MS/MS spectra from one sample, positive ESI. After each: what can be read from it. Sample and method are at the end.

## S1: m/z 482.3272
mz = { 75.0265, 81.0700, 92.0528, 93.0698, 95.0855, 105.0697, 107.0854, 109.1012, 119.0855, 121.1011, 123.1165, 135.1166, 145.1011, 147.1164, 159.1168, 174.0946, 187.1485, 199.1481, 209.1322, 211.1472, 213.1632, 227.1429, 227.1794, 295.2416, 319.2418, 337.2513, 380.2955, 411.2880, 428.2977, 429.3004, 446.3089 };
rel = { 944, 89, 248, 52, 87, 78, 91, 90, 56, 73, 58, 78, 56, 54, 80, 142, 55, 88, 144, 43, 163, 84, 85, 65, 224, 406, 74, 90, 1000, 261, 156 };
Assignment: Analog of Met-CA (CSCCC(NC(=O)CCC(C)C1CCC2C3C(O)CC4CC(O)CCC4(C)C3CC(O)C12C)C(=O)O); mass difference -58.0055, -C2H2O2. 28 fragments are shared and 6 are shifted. Likely C27H47NO4S, observed as [M+H]+. The scaffold is a hypothesis. Eluted at 308 s.
Peaks:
75.0265 = C3H7S+
92.0528 = C3H10NS+
95.0855 = C7H11+
105.0697 = C8H9+
107.0854 = C8H11+
119.0855 = C9H11+
121.1011 = C9H13+
135.1166 = C10H15+
145.1011 = C11H13+
147.1164 = C11H15+
159.1168 = C12H15+
174.0946 = C8H16NOS+
199.1481 = C15H19+
209.1322 = C16H17+
211.1472 = C16H19+
213.1632 = C16H21+
227.1429 = C16H19O+
227.1794 = C17H23+
319.2418 = C24H31+
337.2513 = C24H33O+
380.2955 = C26H38NO+
428.2977 = C27H42NOS+ (3 H2O lost)
446.3089 = C27H44NO2S+ (2 H2O lost)

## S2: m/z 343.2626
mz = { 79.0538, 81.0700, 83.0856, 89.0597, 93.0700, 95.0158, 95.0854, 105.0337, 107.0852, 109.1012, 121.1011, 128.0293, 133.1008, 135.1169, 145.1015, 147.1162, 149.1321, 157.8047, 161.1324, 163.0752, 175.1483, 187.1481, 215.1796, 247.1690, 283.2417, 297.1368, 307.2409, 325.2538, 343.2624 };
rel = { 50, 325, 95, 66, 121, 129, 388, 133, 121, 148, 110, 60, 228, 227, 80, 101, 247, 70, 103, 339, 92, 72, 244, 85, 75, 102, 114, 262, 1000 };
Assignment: Ion formula C23H35O2+; adduct and structure open. Eluted at 322 s.
Peaks:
79.0538 = C6H7+
81.0700 = C6H9+
83.0856 = C6H11+
93.0700 = C7H9+
95.0854 = C7H11+
105.0337 = C7H5O+
107.0852 = C8H11+
109.1012 = C8H13+
121.1011 = C9H13+
133.1008 = C10H13+
135.1169 = C10H15+
145.1015 = C11H13+
147.1162 = C11H15+
149.1321 = C11H17+
161.1324 = C12H17+
163.0752 = C10H11O2+
175.1483 = C13H19+
187.1481 = C14H19+
215.1796 = C16H23+
247.1690 = C16H23O2+ (C7H12 lost)
283.2417 = C21H31+ (C2H4O2 lost)
307.2409 = C23H31+ (2 H2O lost)
325.2538 = C23H33O+ (H2O lost)
343.2624 = C23H35O2+ precursor

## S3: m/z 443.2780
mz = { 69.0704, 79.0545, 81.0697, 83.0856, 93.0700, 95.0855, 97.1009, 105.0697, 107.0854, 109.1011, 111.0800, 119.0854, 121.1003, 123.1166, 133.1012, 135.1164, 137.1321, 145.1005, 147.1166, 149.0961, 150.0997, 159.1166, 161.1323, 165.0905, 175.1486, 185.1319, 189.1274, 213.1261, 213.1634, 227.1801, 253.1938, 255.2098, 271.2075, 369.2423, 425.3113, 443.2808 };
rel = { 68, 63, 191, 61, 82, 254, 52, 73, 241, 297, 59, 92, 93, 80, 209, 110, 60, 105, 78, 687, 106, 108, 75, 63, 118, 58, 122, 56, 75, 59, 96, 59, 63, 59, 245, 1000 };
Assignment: Ion formula C27H39O5+; adduct and structure open. Eluted at 332 s.
Peaks:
69.0704 = C5H9+
79.0545 = C6H7+
81.0697 = C6H9+
83.0856 = C6H11+
93.0700 = C7H9+
95.0855 = C7H11+
97.1009 = C7H13+
105.0697 = C8H9+
107.0854 = C8H11+
109.1011 = C8H13+
111.0800 = C7H11O+
119.0854 = C9H11+
121.1003 = C9H13+
123.1166 = C9H15+
133.1012 = C10H13+
135.1164 = C10H15+
137.1321 = C10H17+
145.1005 = C11H13+
147.1166 = C11H15+
149.0961 = C10H13O+
159.1166 = C12H15+
161.1323 = C12H17+
165.0905 = C10H13O2+
175.1486 = C13H19+
185.1319 = C14H17+
189.1274 = C13H17O+
213.1634 = C16H21+
227.1801 = C17H23+
253.1938 = C19H25+
255.2098 = C19H27+
369.2423 = C24H33O3+ (C3H6O2 lost)
443.2808 = C27H39O5+ precursor
Ranked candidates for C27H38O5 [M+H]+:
CCC(=O)OC1CCC2(C)C(CCC3C2CCC2(C)C(c4ccc(=O)oc4)CCC32O)C1: 10%
none of these: 90%

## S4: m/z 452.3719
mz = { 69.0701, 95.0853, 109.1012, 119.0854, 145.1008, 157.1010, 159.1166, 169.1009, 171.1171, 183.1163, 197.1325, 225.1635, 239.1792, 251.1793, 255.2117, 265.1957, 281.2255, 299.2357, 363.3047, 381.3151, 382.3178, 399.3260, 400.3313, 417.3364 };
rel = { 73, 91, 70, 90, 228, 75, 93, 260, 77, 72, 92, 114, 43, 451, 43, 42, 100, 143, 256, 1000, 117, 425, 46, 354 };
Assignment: Likely formula C27H46O4 ([M+NH4]+, ion C27H50NO4+). Class: Steroids and steroid derivatives. Eluted at 337 s.
Peaks:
69.0701 = C5H9+
95.0853 = C7H11+
109.1012 = C8H13+
119.0854 = C9H11+
145.1008 = C11H13+
157.1010 = C12H13+
159.1166 = C12H15+
169.1009 = C13H13+
171.1171 = C13H15+
183.1163 = C14H15+
197.1325 = C15H17+
225.1635 = C17H21+
239.1792 = C18H23+
363.3047 = C27H39+ (H11NO4 lost)
381.3151 = C27H41O+ (H9NO3 lost)
399.3260 = C27H43O2+ (2 H2O + NH3 lost)
417.3364 = C27H45O3+ (H2O + NH3 lost)
Ranked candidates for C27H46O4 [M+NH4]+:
CC(CO)CCCC(C)C1CCC2C3C(O)C=C4CC(O)CCC4(C)C3CC(O)C12C: 8%
5-Cholestene-3beta,7alpha,12alpha,25-tetrol, CC(CCCC(C)(C)O)C1CCC2C3C(O)C=C4CC(O)CCC4(C)C3CC(O)C12C: 5%
none of these: 87%

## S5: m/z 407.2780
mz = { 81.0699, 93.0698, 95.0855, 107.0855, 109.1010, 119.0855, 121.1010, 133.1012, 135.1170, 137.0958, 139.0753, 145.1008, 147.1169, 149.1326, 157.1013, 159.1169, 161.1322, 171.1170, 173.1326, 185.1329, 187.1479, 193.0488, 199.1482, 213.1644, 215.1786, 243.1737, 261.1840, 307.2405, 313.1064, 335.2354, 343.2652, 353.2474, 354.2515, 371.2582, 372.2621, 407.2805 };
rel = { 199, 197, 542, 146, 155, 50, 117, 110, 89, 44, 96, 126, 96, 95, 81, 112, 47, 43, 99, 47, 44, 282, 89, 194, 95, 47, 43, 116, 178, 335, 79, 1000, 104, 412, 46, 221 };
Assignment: Likely formula C24H38O5 ([M+H]+, ion C24H39O5+). Eluted at 338 s.
Peaks:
81.0699 = C6H9+
93.0698 = C7H9+
95.0855 = C7H11+
107.0855 = C8H11+
109.1010 = C8H13+
119.0855 = C9H11+
121.1010 = C9H13+
133.1012 = C10H13+
135.1170 = C10H15+
137.0958 = C9H13O+
139.0753 = C8H11O2+
145.1008 = C11H13+
147.1169 = C11H15+
149.1326 = C11H17+
157.1013 = C12H13+
159.1169 = C12H15+
161.1322 = C12H17+
171.1170 = C13H15+
173.1326 = C13H17+
185.1329 = C14H17+
187.1479 = C14H19+
193.0488 = C10H9O4+
199.1482 = C15H19+
213.1644 = C16H21+
215.1786 = C16H23+
243.1737 = C17H23O+
261.1840 = C17H25O2+
307.2405 = C23H31+
335.2354 = C24H31O+ (H8O4 lost)
353.2474 = C24H33O2+ (3 H2O lost)
371.2582 = C24H35O3+ (2 H2O lost)
407.2805 = C24H39O5+ precursor

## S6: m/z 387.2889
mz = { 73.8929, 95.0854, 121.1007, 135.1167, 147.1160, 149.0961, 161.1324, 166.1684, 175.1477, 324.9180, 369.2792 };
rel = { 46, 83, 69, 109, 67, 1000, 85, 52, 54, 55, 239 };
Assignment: Ion formula C25H39O3+; adduct and structure open. Eluted at 339 s.
Peaks:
95.0854 = C7H11+
121.1007 = C9H13+
135.1167 = C10H15+
147.1160 = C11H15+
149.0961 = C10H13O+
161.1324 = C12H17+
175.1477 = C13H19+
369.2792 = C25H37O2+ (H2O lost)

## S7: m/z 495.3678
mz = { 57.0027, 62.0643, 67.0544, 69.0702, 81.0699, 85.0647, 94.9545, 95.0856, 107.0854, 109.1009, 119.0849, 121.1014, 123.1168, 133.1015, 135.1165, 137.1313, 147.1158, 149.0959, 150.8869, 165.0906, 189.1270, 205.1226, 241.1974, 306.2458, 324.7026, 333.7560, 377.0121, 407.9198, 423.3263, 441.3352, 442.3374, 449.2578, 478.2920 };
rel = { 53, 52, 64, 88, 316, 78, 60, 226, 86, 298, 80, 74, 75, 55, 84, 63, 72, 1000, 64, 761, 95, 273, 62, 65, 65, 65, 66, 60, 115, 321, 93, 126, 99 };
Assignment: Likely formula C29H50O6 ([M+H]+, ion C29H51O6+). Eluted at 340 s.
Peaks:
67.0544 = C5H7+
69.0702 = C5H9+
81.0699 = C6H9+
85.0647 = C5H9O+
95.0856 = C7H11+
107.0854 = C8H11+
109.1009 = C8H13+
119.0849 = C9H11+
121.1014 = C9H13+
123.1168 = C9H15+
133.1015 = C10H13+
135.1165 = C10H15+
147.1158 = C11H15+
149.0959 = C10H13O+
165.0906 = C10H13O2+
189.1270 = C13H17O+
205.1226 = C13H17O2+
423.3263 = C29H43O2+ (H8O4 lost)
441.3352 = C29H45O3+ (3 H2O lost)

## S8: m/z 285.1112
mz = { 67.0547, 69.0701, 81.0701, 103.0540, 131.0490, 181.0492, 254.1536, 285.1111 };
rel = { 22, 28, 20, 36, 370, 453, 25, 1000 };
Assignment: Likely formula C17H16O4 ([M+H]+, ion C17H17O4+). Eluted at 347 s.
Peaks:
67.0547 = C5H7+
69.0701 = C5H9+
81.0701 = C6H9+
103.0540 = C8H7+
131.0490 = C9H7O+
181.0492 = C9H9O4+
285.1111 = C17H17O4+ precursor

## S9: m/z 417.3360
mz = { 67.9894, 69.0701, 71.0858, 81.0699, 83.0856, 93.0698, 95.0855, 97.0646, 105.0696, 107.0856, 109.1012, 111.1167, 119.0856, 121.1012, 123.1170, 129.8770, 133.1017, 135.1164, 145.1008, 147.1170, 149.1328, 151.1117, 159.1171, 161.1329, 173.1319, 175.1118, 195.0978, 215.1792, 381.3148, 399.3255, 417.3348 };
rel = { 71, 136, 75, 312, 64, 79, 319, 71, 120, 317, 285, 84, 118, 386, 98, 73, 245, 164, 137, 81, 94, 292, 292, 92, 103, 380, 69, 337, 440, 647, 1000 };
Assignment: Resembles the [M+H-H2O]+ spectrum of cholestan-6-oxo-3,5-diol (LMST01010126) (CC(C)CCCC(C)C1CCC2C3CC(=O)C4(O)CC(O)CCC4(C)C3CCC12C, m/z 401.3414); the precursor differs by +O. (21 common, 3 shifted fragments) That gives C27H45O3+. The formula is firmer than the structure. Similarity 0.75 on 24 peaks. Eluted at 369 s.
Peaks:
69.0701 = C5H9+
71.0858 = C5H11+
81.0699 = C6H9+
83.0856 = C6H11+
93.0698 = C7H9+
95.0855 = C7H11+
97.0646 = C6H9O+
105.0696 = C8H9+
107.0856 = C8H11+
109.1012 = C8H13+
111.1167 = C8H15+
119.0856 = C9H11+
121.1012 = C9H13+
123.1170 = C9H15+
133.1017 = C10H13+
135.1164 = C10H15+
145.1008 = C11H13+
147.1170 = C11H15+
149.1328 = C11H17+
151.1117 = C10H15O+
159.1171 = C12H15+
161.1329 = C12H17+
173.1319 = C13H17+
175.1118 = C12H15O+
381.3148 = C27H41O+ (2 H2O lost)
399.3255 = C27H43O2+ (H2O lost)
417.3348 = C27H45O3+ precursor

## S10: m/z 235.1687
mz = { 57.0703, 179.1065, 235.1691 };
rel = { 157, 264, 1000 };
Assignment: Likely formula C15H22O2 ([M+H]+, ion C15H23O2+). Eluted at 372 s.
Peaks:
57.0703 = C4H9+
179.1065 = C11H15O2+ (C4H8 lost)
235.1691 = C15H23O2+ precursor
Ranked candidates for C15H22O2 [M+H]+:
3,5-Ditert-butyl-4-hydroxybenzaldehyde, CC(C)(C)c1cc(C=O)cc(C(C)(C)C)c1O: 38%
3,5-Di-tert-butylsalicylaldehyde, CC(C)(C)c1cc(C=O)c(O)c(C(C)(C)C)c1: 6%
butan-2-yl 4-tert-butylbenzoate, CCC(C)OC(=O)c1ccc(C(C)(C)C)cc1: 5%
none of these: 51%

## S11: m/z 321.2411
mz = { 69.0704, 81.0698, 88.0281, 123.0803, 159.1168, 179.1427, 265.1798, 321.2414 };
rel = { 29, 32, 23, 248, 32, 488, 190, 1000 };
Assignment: Ion formula C20H33O3+; adduct and structure open. Eluted at 378 s.
Peaks:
69.0704 = C5H9+
81.0698 = C6H9+
123.0803 = C8H11O+
159.1168 = C12H15+
179.1427 = C12H19O+
265.1798 = C16H25O3+ (C4H8 lost)
321.2414 = C20H33O3+ precursor

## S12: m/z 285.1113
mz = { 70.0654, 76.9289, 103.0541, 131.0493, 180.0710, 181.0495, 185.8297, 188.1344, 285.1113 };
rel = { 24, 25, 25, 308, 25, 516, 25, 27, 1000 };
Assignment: Likely formula C17H16O4 ([M+H]+, ion C17H17O4+). Eluted at 382 s.
Peaks:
103.0541 = C8H7+
131.0493 = C9H7O+
181.0495 = C9H9O4+
285.1113 = C17H17O4+ precursor

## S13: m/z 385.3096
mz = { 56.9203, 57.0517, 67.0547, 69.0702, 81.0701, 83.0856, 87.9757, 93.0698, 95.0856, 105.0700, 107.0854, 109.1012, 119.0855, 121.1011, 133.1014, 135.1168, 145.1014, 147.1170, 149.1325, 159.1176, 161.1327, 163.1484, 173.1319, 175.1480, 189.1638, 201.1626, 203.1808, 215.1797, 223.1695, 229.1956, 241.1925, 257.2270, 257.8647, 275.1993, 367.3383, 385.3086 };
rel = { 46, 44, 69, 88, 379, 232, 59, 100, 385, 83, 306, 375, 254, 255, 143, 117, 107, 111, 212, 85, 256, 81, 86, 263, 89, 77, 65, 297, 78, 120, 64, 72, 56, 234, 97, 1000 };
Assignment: Ion formula C26H41O2+; adduct and structure open. Class: Steroids and steroid derivatives. Eluted at 385 s.
Peaks:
67.0547 = C5H7+
69.0702 = C5H9+
81.0701 = C6H9+
83.0856 = C6H11+
93.0698 = C7H9+
95.0856 = C7H11+
105.0700 = C8H9+
107.0854 = C8H11+
109.1012 = C8H13+
119.0855 = C9H11+
121.1011 = C9H13+
133.1014 = C10H13+
135.1168 = C10H15+
145.1014 = C11H13+
147.1170 = C11H15+
149.1325 = C11H17+
159.1176 = C12H15+
161.1327 = C12H17+
163.1484 = C12H19+
173.1319 = C13H17+
175.1480 = C13H19+
189.1638 = C14H21+
215.1797 = C16H23+
223.1695 = C14H23O2+
229.1956 = C17H25+
257.2270 = C19H29+
275.1993 = C18H27O2+
385.3086 = C26H41O2+ precursor

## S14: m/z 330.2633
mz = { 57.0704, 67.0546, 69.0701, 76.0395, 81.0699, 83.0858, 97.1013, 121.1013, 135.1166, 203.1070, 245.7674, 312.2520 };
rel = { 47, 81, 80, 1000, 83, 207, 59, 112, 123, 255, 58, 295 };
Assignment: [M+H]+ of C18H35NO4. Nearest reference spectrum 3-hydroxyhexadecanoyl glycine, CCCCCCCCCCCCCC(O)CC(=O)NCC(=O)O; the fit is partial, so an isomer is as likely. The spectrum does not place double bonds or branches. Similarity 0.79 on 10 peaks. Eluted at 385 s.
Peaks:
57.0704 = C4H9+
67.0546 = C5H7+
69.0701 = C5H9+
76.0395 = C2H6NO2+
81.0699 = C6H9+
83.0858 = C6H11+
97.1013 = C7H13+
121.1013 = C9H13+
135.1166 = C10H15+
312.2520 = C18H34NO3+ (H2O lost)

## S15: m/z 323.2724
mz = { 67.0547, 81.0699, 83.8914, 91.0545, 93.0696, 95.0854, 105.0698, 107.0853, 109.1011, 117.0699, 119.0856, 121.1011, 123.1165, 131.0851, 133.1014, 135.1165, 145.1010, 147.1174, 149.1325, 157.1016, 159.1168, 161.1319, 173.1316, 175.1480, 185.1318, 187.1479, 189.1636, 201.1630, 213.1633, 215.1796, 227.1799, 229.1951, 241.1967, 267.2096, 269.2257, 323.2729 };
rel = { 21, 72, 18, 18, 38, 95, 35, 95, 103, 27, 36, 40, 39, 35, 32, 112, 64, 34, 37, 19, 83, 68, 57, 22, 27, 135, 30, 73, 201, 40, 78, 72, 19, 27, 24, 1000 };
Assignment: Ion formula C24H35+; adduct and structure open. Eluted at 401 s.
Peaks:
67.0547 = C5H7+
81.0699 = C6H9+
91.0545 = C7H7+
93.0696 = C7H9+
95.0854 = C7H11+
105.0698 = C8H9+
107.0853 = C8H11+
109.1011 = C8H13+
117.0699 = C9H9+
119.0856 = C9H11+
121.1011 = C9H13+
123.1165 = C9H15+
131.0851 = C10H11+
133.1014 = C10H13+
135.1165 = C10H15+
145.1010 = C11H13+
147.1174 = C11H15+
149.1325 = C11H17+
157.1016 = C12H13+
159.1168 = C12H15+
161.1319 = C12H17+
173.1316 = C13H17+
175.1480 = C13H19+
185.1318 = C14H17+
187.1479 = C14H19+
189.1636 = C14H21+
201.1630 = C15H21+
213.1633 = C16H21+
215.1796 = C16H23+
227.1799 = C17H23+ (C7H12 lost)
229.1951 = C17H25+ (C7H10 lost)
267.2096 = C20H27+ (C4H8 lost)
269.2257 = C20H29+ (C4H6 lost)
323.2729 = C24H35+ precursor

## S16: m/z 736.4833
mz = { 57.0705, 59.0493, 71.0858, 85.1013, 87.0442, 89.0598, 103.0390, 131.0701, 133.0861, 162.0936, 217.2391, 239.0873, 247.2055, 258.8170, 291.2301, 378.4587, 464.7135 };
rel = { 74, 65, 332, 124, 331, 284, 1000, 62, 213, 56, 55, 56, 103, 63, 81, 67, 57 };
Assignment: Likely formula C37H66O13 ([M+NH4]+, ion C37H70NO13+). Eluted at 404 s.
Peaks:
57.0705 = C4H9+
59.0493 = C3H7O+
71.0858 = C5H11+
85.1013 = C6H13+
87.0442 = C4H7O2+
89.0598 = C4H9O2+
103.0390 = C4H7O3+
131.0701 = C6H11O3+
133.0861 = C6H13O3+
247.2055 = C17H27O+
Ranked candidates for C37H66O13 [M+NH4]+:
CCCCCCCCCc1ccc(OCCOCCOCCOCCOCCOCCOCCOCCOCCOCCOCC(=O)O)cc1: 45%
CCC(C)CCC(CC)c1ccc(OCCOCCOCCOCCOCCOCCOCCOCCOCCOCCOCC(=O)O)cc1: 7%
none of these: 48%

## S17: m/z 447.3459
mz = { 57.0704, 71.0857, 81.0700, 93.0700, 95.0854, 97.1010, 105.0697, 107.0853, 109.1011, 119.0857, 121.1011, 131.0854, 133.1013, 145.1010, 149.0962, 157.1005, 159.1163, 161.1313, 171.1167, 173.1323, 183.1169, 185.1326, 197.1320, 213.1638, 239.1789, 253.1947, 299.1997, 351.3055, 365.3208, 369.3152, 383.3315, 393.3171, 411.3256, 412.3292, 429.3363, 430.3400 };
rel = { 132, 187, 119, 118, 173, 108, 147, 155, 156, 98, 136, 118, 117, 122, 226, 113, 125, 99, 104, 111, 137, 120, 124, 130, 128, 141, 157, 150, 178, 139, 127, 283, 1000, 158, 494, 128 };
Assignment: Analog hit: cholestan-6-oxo-3,5-diol (LMST01010126) | CC(C)CCCC(C)C1CCC2C3CC(=O)C4(O)CC(O)CCC4(C)C3CCC12C | [M+H]+ | delta +27.9949 | +CO. 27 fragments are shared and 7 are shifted. So [M+H]+ of C28H46O4. Treat the relationship as a lead only. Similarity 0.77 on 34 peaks. Eluted at 415 s.
Peaks:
57.0704 = C4H9+
71.0857 = C5H11+
81.0700 = C6H9+
93.0700 = C7H9+
95.0854 = C7H11+
97.1010 = C7H13+
105.0697 = C8H9+
107.0853 = C8H11+
109.1011 = C8H13+
119.0857 = C9H11+
121.1011 = C9H13+
131.0854 = C10H11+
133.1013 = C10H13+
145.1010 = C11H13+
149.0962 = C10H13O+
157.1005 = C12H13+
159.1163 = C12H15+
171.1167 = C13H15+
173.1323 = C13H17+
185.1326 = C14H17+
197.1320 = C15H17+
239.1789 = C18H23+
365.3208 = C27H41+ (CH6O4 lost)
369.3152 = C26H41O+ (C2H6O3 lost)
383.3315 = C27H43O+ (CH2O2 + H2O lost)
411.3256 = C28H43O2+ (2 H2O lost)
429.3363 = C28H45O3+ (H2O lost)

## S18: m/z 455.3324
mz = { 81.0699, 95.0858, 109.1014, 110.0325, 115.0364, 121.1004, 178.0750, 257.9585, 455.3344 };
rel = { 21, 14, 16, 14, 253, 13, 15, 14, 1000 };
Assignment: Likely formula C24H48O6 ([M+Na]+, ion C24H48NaO6+). Eluted at 415 s.
Peaks:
81.0699 = C6H9+
95.0858 = C7H11+
109.1014 = C8H13+
115.0364 = C3H8NaO3+
121.1004 = C9H13+
455.3344 = C24H48NaO6+ precursor

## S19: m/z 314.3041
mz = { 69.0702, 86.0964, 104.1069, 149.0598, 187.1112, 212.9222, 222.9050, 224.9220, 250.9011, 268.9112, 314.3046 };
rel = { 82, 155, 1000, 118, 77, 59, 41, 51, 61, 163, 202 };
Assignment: Likely formula C19H39NO2 ([M+H]+, ion C19H40NO2+). Eluted at 426 s.
Peaks:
69.0702 = C5H9+
86.0964 = C5H12N+
104.1069 = C5H14NO+
314.3046 = C19H40NO2+ precursor
Ranked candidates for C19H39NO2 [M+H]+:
N-[(2R)-1-hydroxy-3-methylbutan-2-yl]tetradecanamide, CCCCCCCCCCCCCC(=O)NC(CO)C(C)C: 16%
none of these: 84%

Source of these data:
Organism: Rattus norvegicus
Mass spectrometer: maXis
Study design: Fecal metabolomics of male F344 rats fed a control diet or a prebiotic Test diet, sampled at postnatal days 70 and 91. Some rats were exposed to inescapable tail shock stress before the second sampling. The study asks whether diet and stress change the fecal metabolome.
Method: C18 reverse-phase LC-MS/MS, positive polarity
Material: feces
Title: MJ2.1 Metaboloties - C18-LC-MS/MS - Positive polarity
